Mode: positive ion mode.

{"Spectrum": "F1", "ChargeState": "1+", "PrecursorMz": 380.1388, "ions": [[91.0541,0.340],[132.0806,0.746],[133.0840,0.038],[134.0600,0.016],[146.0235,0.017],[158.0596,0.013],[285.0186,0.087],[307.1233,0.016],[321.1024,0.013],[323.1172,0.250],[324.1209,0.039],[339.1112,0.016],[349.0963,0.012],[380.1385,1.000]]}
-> C24H18N3O2+; most likely C24H17N3O2 as [M+H]+. No structure assigned. Class: Pyrimidodiazepines. Confidence 0.96. Retention 3.2 min.
Possible structures for C24H17N3O2 [M+H]+ (probability): Benzomalvin B, CN1C(=O)c2ccccc2-n2c(nc3ccccc3c2=O)C1=Cc1ccccc1 34%; none of these 66%
Assigned peaks: 91.0541 C7H7+; 132.0806 C9H10N+; 323.1172 C22H15N2O+ loss of C2H3NO; 380.1385 precursor

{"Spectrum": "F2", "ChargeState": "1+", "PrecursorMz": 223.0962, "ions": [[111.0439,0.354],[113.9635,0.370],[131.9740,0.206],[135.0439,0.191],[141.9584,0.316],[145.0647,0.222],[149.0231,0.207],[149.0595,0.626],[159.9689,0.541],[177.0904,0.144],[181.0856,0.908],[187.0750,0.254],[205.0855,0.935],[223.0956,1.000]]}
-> C12H15O4+; most likely C12H14O4 as [M+H]+. No structure assigned. Confidence 0.96. Retention 3.3 min.
Assigned peaks: 111.0439 C6H7O2+ loss of C6H8O2; 135.0439 C8H7O2+ loss of C4H8O2; 145.0647 C10H9O+ loss of C2H6O3; 149.0231 C8H5O3+ loss of C4H10O; 149.0595 C9H9O2+ loss of C3H6O2; 177.0904 C11H13O2+ loss of CH2O2; 181.0856 C10H13O3+ loss of C2H2O; 187.0750 C12H11O2+ loss of 2 H2O; 205.0855 C12H13O3+ loss of H2O; 223.0956 precursor

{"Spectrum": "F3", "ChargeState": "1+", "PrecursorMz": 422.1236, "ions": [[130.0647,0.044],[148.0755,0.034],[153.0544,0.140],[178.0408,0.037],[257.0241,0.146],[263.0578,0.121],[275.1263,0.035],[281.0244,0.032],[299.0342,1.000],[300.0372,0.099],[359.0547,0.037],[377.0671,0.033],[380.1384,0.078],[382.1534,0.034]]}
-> Unassigned. Retention 3.3 min.

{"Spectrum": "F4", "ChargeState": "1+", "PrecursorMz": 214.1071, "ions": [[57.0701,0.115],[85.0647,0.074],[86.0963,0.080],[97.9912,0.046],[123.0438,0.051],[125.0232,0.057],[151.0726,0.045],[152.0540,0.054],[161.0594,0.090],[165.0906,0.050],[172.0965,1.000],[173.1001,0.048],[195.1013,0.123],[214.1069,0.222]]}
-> Ion formula C10H16NO4+; adduct and structure open. Confidence 1.00. Retention 3.3 min.
Assigned peaks: 57.0701 C4H9+ loss of C6H7NO4; 85.0647 C5H9O+ loss of C5H7NO3; 86.0963 C5H12N+ loss of C5H4O4; 123.0438 C7H7O2+ loss of C3H9NO2; 125.0232 C6H5O3+ loss of C4H11NO; 161.0594 C10H9O2+ loss of 2 H2O + NH3; 172.0965 C8H14NO3+ loss of C2H2O; 214.1069 precursor

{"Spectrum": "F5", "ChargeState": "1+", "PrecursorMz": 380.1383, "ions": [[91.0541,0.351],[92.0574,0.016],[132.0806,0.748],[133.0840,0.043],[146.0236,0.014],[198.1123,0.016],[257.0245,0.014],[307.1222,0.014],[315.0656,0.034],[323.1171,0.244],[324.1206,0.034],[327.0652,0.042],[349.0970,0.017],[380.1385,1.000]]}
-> Neutral formula C24H17N3O2 ([M+H]+); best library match Benzomalvin B, SMILES CN1C(=O)c2ccccc2-n2c(nc3ccccc3c2=O)C1=Cc1ccccc1. Retention 3.3 min.
Assigned peaks: 91.0541 C7H7+ benzyl/tropylium; 132.0806 C9H10N+; 307.1222 C22H15N2+ loss of C2H3NO2; 323.1171 C22H15N2O+ loss of C2H3NO; 349.0970 C23H13N2O2+ loss of CH5N; 380.1385 precursor

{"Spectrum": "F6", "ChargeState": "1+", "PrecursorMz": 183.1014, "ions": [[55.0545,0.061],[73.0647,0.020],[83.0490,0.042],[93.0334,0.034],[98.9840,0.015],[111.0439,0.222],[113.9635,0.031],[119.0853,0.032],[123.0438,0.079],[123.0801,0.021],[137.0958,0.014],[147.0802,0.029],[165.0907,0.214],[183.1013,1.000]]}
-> Ion formula C10H15O3+; adduct and structure open. Confidence 1.00. Retention 3.4 min.
Assigned peaks: 55.0545 C4H7+ loss of C6H8O3; 73.0647 C4H9O+ loss of C6H6O2; 83.0490 C5H7O+ loss of C5H8O2; 93.0334 C6H5O+ loss of C4H10O2; 111.0439 C6H7O2+ loss of C4H8O; 119.0853 C9H11+ loss of CH2O2 + H2O; 123.0438 C7H7O2+ loss of C3H8O; 123.0801 C8H11O+ loss of C2H4O2; 137.0958 C9H13O+ loss of CH2O2; 147.0802 C10H11O+ loss of 2 H2O; 165.0907 C10H13O2+ loss of H2O; 183.1013 precursor

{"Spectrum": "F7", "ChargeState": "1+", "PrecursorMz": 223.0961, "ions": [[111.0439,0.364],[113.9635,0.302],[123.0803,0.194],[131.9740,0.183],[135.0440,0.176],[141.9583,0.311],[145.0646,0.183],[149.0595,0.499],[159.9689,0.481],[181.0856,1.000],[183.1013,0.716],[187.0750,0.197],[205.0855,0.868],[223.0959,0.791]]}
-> C12H15O4+; most likely C12H14O4 as [M+H]+. No structure assigned. Confidence 0.89. Retention 3.4 min.
Assigned peaks: 111.0439 C6H7O2+ loss of C6H8O2; 123.0803 C8H11O+ loss of C4H4O3; 135.0440 C8H7O2+ loss of C4H8O2; 145.0646 C10H9O+ loss of C2H6O3; 149.0595 C9H9O2+ loss of C3H6O2; 181.0856 C10H13O3+ loss of C2H2O; 187.0750 C12H11O2+ loss of 2 H2O; 205.0855 C12H13O3+ loss of H2O; 223.0959 precursor

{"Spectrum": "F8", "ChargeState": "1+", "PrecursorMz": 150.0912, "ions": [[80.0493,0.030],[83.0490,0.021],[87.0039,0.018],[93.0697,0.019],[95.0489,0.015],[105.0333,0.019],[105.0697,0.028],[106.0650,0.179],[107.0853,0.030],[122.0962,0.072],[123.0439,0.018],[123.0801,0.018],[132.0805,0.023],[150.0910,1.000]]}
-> Ion formula C9H12NO+; adduct and structure open. Confidence 1.00. Retention 3.4 min.
Assigned peaks: 80.0493 C5H6N+ loss of C4H6O; 83.0490 C5H7O+ loss of C4H5N; 93.0697 C7H9+ loss of C2H3NO; 95.0489 C6H7O+ loss of C3H5N; 105.0333 C7H5O+ loss of C2H7N; 105.0697 C8H9+ loss of CH3NO; 106.0650 C7H8N+ loss of C2H4O; 107.0853 C8H11+ loss of HNCO; 122.0962 C8H12N+ loss of CO; 123.0801 C8H11O+ loss of HCN; 132.0805 C9H10N+ loss of H2O; 150.0910 precursor

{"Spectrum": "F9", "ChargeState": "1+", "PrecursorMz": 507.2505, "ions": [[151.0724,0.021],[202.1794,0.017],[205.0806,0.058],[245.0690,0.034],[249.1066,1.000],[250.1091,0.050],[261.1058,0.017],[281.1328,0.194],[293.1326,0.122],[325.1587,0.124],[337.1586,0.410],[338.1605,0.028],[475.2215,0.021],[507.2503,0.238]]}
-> No annotation. Retention 3.5 min.

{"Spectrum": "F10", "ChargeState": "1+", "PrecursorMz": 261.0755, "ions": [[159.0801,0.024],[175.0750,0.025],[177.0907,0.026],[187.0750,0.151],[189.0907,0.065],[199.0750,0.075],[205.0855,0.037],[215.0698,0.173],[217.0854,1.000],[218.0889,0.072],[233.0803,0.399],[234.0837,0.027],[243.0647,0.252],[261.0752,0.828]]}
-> C14H13O5+; most likely C14H12O5 as [M+H]+. No structure assigned. Confidence 0.90. Retention 3.5 min.
Possible structures (probability): 1-deoxyrubralactone, COc1cc(O)c2c(=O)oc3c(c2c1)C(C)CC3=O as [M+H]+ 19%; Alternarienonic acid, COc1cc(O)c(C(=O)O)c(C2=C(C)CC(O)C2=O)c1 as [M+H-H2O]+ 7%; none of these 74%
Assigned peaks: 187.0750 C12H11O2+ loss of C2H2O3; 189.0907 C12H13O2+ loss of C2O3; 199.0750 C13H11O2+ loss of CH2O3; 215.0698 C13H11O3+ loss of CH2O2; 217.0854 C13H13O3+ loss of CO2; 233.0803 C13H13O4+ loss of CO; 243.0647 C14H11O4+ loss of H2O; 261.0752 precursor

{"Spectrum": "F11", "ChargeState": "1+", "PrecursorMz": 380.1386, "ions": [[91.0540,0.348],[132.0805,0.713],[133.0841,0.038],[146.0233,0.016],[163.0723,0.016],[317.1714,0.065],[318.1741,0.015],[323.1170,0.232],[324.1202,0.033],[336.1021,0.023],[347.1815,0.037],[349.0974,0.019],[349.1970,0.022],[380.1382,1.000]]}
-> [M+H]+ of C24H17N3O2. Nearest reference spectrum Benzomalvin B, CN1C(=O)c2ccccc2-n2c(nc3ccccc3c2=O)C1=Cc1ccccc1; the fit is partial, so an isomer is as likely. Class: Pyrimidodiazepines. Retention 3.5 min.
Assigned peaks: 91.0540 C7H7+; 132.0805 C9H10N+; 323.1170 C22H15N2O+ loss of C2H3NO; 349.0974 C23H13N2O2+ loss of CH5N; 380.1382 precursor

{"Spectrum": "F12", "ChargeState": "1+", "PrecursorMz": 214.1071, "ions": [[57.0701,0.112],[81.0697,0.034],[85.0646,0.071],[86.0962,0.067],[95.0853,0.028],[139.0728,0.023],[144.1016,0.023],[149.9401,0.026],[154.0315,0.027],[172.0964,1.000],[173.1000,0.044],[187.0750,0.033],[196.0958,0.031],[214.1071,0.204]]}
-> Ion formula C10H16NO4+; adduct and structure open. Confidence 1.00. Retention 3.5 min.
Assigned peaks: 57.0701 C4H9+ loss of C6H7NO4; 85.0646 C5H9O+ loss of C5H7NO3; 86.0962 C5H12N+ loss of C5H4O4; 172.0964 C8H14NO3+ loss of C2H2O; 214.1071 precursor

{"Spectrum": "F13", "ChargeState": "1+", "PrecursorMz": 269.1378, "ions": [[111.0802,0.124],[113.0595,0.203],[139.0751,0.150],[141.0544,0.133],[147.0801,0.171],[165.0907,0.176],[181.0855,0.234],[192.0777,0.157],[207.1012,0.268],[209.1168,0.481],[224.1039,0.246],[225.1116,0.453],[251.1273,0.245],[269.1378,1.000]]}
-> Ion formula C14H21O5+; adduct and structure open. Possibly formed in the source. Confidence 1.00. Retention 3.6 min.
Assigned peaks: 111.0802 C7H11O+ loss of C7H10O4; 113.0595 C6H9O2+ loss of C8H12O3; 139.0751 C8H11O2+ loss of C6H10O3; 141.0544 C7H9O3+ loss of C7H12O2; 147.0801 C10H11O+ loss of C4H10O4; 165.0907 C10H13O2+ loss of C4H8O3; 181.0855 C10H13O3+ loss of C4H8O2; 192.0777 C11H12O3+•; 207.1012 C12H15O3+ loss of C2H6O2; 209.1168 C12H17O3+ loss of C2H4O2; 224.1039 C12H16O4+•; 225.1116 C12H17O4+ loss of C2H4O; 251.1273 C14H19O4+ loss of H2O; 269.1378 precursor

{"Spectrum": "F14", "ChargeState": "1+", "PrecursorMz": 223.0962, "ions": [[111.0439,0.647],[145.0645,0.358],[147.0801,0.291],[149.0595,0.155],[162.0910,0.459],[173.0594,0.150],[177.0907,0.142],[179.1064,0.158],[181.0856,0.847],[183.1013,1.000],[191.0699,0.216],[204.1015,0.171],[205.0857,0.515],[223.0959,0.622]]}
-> Ion formula C12H15O4+; adduct and structure open. Confidence 0.99. Retention 3.6 min.
Assigned peaks: 111.0439 C6H7O2+ loss of C6H8O2; 145.0645 C10H9O+ loss of C2H6O3; 147.0801 C10H11O+ loss of C2H4O3; 149.0595 C9H9O2+ loss of C3H6O2; 173.0594 C11H9O2+ loss of CH6O2; 177.0907 C11H13O2+ loss of CH2O2; 179.1064 C11H15O2+ loss of CO2; 181.0856 C10H13O3+ loss of C2H2O; 191.0699 C11H11O3+ loss of CH4O; 205.0857 C12H13O3+ loss of H2O; 223.0959 precursor

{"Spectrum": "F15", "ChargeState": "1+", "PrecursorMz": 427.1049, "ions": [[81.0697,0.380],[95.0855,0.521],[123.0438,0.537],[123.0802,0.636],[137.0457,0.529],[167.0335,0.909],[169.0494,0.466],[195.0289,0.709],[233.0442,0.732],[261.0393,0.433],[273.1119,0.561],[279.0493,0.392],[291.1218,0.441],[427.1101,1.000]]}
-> No annotation. Retention 3.6 min.

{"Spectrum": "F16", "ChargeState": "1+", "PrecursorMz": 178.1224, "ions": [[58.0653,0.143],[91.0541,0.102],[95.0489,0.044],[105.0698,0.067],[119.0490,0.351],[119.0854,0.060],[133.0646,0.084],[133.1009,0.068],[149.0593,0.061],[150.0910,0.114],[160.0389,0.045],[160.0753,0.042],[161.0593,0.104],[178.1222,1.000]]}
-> Ion formula C11H16NO+; adduct and structure open. Confidence 0.96. Retention 3.7 min.
Possible structures for C11H16NO [M]+ (probability): (2-formylphenyl)methyl-trimethylazanium, C[N+](C)(C)Cc1ccccc1C=O 25%; trimethyl(phenacyl)azanium, C[N+](C)(C)CC(=O)c1ccccc1 4%; (3-formylphenyl)methyl-trimethylazanium, C[N+](C)(C)Cc1cccc(C=O)c1 3%; none of these 68%
Assigned peaks: 58.0653 C3H8N+ loss of C8H8O; 91.0541 C7H7+ loss of C4H9NO; 95.0489 C6H7O+ loss of C5H9N; 105.0698 C8H9+ loss of C3H7NO; 119.0490 C8H7O+ loss of C3H9N; 119.0854 C9H11+ loss of C2H5NO; 133.0646 C9H9O+ loss of C2H7N; 133.1009 C10H13+ loss of CH3NO; 150.0910 C9H12NO+ loss of C2H4; 178.1222 precursor

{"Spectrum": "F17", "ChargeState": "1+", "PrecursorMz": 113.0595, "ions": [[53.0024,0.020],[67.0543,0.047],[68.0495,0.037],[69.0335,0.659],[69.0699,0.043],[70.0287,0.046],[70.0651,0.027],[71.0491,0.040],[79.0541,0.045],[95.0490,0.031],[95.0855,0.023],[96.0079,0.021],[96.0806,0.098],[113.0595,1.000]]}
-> Ion formula C6H9O2+; adduct and structure open. Possibly formed in the source. Confidence 1.00. Retention 3.7 min.
Assigned peaks: 67.0543 C5H7+ loss of CH2O2; 69.0335 C4H5O+ loss of C2H4O; 69.0699 C5H9+ loss of CO2; 71.0491 C4H7O+ loss of C2H2O; 95.0490 C6H7O+ loss of H2O; 113.0595 precursor

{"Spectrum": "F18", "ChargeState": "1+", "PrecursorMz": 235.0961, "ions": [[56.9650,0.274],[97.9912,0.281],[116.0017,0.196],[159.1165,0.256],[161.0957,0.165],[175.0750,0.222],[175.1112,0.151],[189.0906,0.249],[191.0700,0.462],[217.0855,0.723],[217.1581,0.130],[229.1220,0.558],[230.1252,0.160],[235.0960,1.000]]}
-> Ion formula C13H15O4+; adduct and structure open. Confidence 0.97. Retention 3.7 min.
Assigned peaks: 161.0957 C11H13O+ loss of C2H2O3; 175.0750 C11H11O2+ loss of C2H4O2; 189.0906 C12H13O2+ loss of CH2O2; 191.0700 C11H11O3+ loss of C2H4O; 217.0855 C13H13O3+ loss of H2O; 235.0960 precursor

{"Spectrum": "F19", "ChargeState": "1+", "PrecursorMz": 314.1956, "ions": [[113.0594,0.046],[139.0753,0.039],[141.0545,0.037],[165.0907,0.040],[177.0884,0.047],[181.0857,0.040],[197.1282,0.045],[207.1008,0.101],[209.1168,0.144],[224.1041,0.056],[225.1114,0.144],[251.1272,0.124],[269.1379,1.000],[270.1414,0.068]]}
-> Ion formula C16H28NO5+; adduct and structure open. Confidence 0.96. Retention 3.7 min.
Assigned peaks: 113.0594 C6H9O2+; 209.1168 C12H17O3+ loss of C4H11NO2; 225.1114 C12H17O4+ loss of C4H11NO; 251.1272 C14H19O4+ loss of C2H9NO; 269.1379 C14H21O5+ loss of C2H7N

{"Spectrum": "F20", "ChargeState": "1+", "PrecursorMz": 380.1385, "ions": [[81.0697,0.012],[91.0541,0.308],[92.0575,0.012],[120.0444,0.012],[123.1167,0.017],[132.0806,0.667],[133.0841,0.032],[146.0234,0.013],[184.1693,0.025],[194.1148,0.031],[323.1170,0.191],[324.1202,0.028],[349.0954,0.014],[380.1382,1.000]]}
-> Formula C24H17N3O2, ion [M+H]+. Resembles Benzomalvin B (CN1C(=O)c2ccccc2-n2c(nc3ccccc3c2=O)C1=Cc1ccccc1) but not peak for peak; possibly an isomer. Retention 3.7 min.
Assigned peaks: 91.0541 C7H7+; 120.0444 C7H6NO+; 132.0806 C9H10N+; 323.1170 C22H15N2O+ loss of C2H3NO; 349.0954 C23H13N2O2+ loss of CH5N; 380.1382 precursor

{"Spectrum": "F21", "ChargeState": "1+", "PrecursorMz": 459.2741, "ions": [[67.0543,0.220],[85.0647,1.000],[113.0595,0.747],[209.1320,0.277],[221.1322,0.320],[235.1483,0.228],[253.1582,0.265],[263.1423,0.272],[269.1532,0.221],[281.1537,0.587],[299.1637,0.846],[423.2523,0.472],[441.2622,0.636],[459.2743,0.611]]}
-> Ion formula C27H39O6+; adduct and structure open. Confidence 1.00. Retention 3.7 min.
Assigned peaks: 67.0543 C5H7+; 85.0647 C5H9O+; 113.0595 C6H9O2+; 209.1320 C16H17+; 221.1322 C17H17+; 235.1483 C18H19+; 253.1582 C18H21O+; 269.1532 C18H21O2+ loss of C9H18O4; 281.1537 C19H21O2+ loss of C8H18O4; 299.1637 C19H23O3+ loss of C8H16O3; 423.2523 C27H35O4+ loss of 2 H2O; 441.2622 C27H37O5+ loss of H2O; 459.2743 precursor

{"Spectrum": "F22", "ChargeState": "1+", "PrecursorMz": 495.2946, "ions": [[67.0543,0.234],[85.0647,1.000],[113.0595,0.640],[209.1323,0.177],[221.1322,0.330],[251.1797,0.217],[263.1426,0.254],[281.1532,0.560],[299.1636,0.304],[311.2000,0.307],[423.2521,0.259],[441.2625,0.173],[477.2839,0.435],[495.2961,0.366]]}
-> C27H43O8+; most likely C27H42O8 as [M+H]+. No structure assigned. Confidence 0.93. Retention 3.7 min.
Assigned peaks: 67.0543 C5H7+; 85.0647 C5H9O+; 113.0595 C6H9O2+; 209.1323 C16H17+; 221.1322 C17H17+; 251.1797 C19H23+; 263.1426 C19H19O+; 423.2521 C27H35O4+ loss of H8O4; 441.2625 C27H37O5+ loss of 3 H2O; 477.2839 C27H41O7+ loss of H2O; 495.2961 precursor

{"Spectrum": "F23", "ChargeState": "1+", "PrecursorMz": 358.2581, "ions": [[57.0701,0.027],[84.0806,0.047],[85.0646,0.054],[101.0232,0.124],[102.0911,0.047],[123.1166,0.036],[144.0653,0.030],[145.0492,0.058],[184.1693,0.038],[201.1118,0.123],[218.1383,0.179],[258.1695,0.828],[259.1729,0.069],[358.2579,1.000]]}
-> C19H36NO5+; most likely C19H35NO5 as [M+H]+. No structure assigned. Confidence 0.99. Retention 3.7 min.
Possible structures for C19H35NO5 [M+H]+ (probability): CCCCOC(=O)CCC(=O)OCCN1C(C)(C)CC(O)CC1(C)C (in silico) 20%; CC(C)COC(=O)CCC(=O)OCCN1C(C)(C)CC(O)CC1(C)C (in silico) 3%; none of these 77%
Assigned peaks: 84.0806 C5H10N+; 85.0646 C5H9O+; 101.0232 C4H5O3+; 102.0911 C5H12NO+; 123.1166 C9H15+; 145.0492 C6H9O4+; 184.1693 C11H22NO+ loss of C8H14O4; 201.1118 C10H17O4+ loss of C9H19NO; 218.1383 C10H20NO4+ loss of C9H16O; 258.1695 C13H24NO4+ loss of C6H12O; 358.2579 precursor

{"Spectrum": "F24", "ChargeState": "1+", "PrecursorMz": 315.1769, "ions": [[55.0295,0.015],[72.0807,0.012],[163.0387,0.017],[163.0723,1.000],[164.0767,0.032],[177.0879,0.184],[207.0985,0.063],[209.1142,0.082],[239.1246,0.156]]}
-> Ion formula C12H23N6O4+; adduct and structure open. Another ion of the same compound would help confirm this. Confidence 0.96. Retention 3.8 min.
Assigned peaks: 163.0723 C6H7N6+ loss of C6H16O4; 209.1142 C8H13N6O+ loss of C4H10O3; 239.1246 C9H15N6O2+ loss of C3H8O2

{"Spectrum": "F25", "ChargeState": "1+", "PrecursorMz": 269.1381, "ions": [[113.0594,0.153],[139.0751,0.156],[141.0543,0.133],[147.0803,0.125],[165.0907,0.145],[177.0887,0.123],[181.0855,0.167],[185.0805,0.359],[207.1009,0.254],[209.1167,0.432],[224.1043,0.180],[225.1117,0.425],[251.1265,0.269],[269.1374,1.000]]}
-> Precursor ion composition C14H21O5+; no structure assigned. Retention 3.8 min.
Assigned peaks: 113.0594 C6H9O2+ loss of C8H12O3; 139.0751 C8H11O2+ loss of C6H10O3; 141.0543 C7H9O3+ loss of C7H12O2; 147.0803 C10H11O+ loss of C4H10O4; 165.0907 C10H13O2+ loss of C4H8O3; 181.0855 C10H13O3+ loss of C4H8O2; 185.0805 C9H13O4+ loss of C5H8O; 207.1009 C12H15O3+ loss of C2H6O2; 209.1167 C12H17O3+ loss of C2H4O2; 224.1043 C12H16O4+•; 225.1117 C12H17O4+ loss of C2H4O; 251.1265 C14H19O4+ loss of H2O; 269.1374 precursor

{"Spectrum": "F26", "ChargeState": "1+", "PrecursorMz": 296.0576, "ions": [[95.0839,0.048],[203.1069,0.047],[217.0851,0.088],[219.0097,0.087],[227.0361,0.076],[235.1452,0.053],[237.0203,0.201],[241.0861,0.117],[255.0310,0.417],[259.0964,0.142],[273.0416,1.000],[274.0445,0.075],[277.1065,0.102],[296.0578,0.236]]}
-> Unknown. Retention 3.8 min.

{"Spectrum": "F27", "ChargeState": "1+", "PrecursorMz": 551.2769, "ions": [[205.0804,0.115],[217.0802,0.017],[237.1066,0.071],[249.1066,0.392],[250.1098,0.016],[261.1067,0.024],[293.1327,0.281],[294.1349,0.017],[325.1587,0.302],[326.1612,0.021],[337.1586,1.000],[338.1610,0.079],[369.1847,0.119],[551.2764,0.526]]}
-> Not annotated. Retention 3.8 min.

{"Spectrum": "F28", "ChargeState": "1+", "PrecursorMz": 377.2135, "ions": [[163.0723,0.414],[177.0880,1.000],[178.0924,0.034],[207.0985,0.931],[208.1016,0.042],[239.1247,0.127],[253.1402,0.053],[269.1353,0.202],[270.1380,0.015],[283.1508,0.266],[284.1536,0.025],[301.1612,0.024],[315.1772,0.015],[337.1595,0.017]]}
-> [M+H]+ of C14H28N6O6; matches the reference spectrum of COCN(CO)c1nc(N(COC)COC)nc(N(COC)COC)n1. Retention 3.8 min.
Assigned peaks: 163.0723 C6H7N6+; 177.0880 C7H9N6+; 207.0985 C8H11N6O+ loss of C6H18O5; 283.1508 C11H19N6O3+ loss of C3H10O3; 301.1612 C11H21N6O4+ loss of C3H8O2

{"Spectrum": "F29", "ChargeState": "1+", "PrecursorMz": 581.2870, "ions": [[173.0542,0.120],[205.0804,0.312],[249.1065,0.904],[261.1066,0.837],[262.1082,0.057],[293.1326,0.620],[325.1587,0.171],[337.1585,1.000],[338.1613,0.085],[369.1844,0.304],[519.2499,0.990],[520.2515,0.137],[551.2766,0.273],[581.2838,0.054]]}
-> No annotation. Retention 3.9 min.

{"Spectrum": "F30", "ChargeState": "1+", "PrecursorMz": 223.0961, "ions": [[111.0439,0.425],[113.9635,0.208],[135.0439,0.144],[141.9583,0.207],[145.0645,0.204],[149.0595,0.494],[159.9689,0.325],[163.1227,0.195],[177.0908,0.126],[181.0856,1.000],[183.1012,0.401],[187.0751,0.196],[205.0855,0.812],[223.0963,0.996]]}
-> Ion formula C12H15O4+; adduct and structure open. Confidence 0.99. Retention 3.9 min.
Assigned peaks: 111.0439 C6H7O2+ loss of C6H8O2; 135.0439 C8H7O2+ loss of C4H8O2; 145.0645 C10H9O+ loss of C2H6O3; 149.0595 C9H9O2+ loss of C3H6O2; 177.0908 C11H13O2+ loss of CH2O2; 181.0856 C10H13O3+ loss of C2H2O; 187.0751 C12H11O2+ loss of 2 H2O; 205.0855 C12H13O3+ loss of H2O; 223.0963 precursor

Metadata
Source: Alternaria
Instrument: Q Exactive
Method: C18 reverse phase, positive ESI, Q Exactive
Material: fungal culture extract
Extract: ethyl acetate
Time: 3 weeks
Project: Chemical and Genetic Fungal Diversity
MassIVE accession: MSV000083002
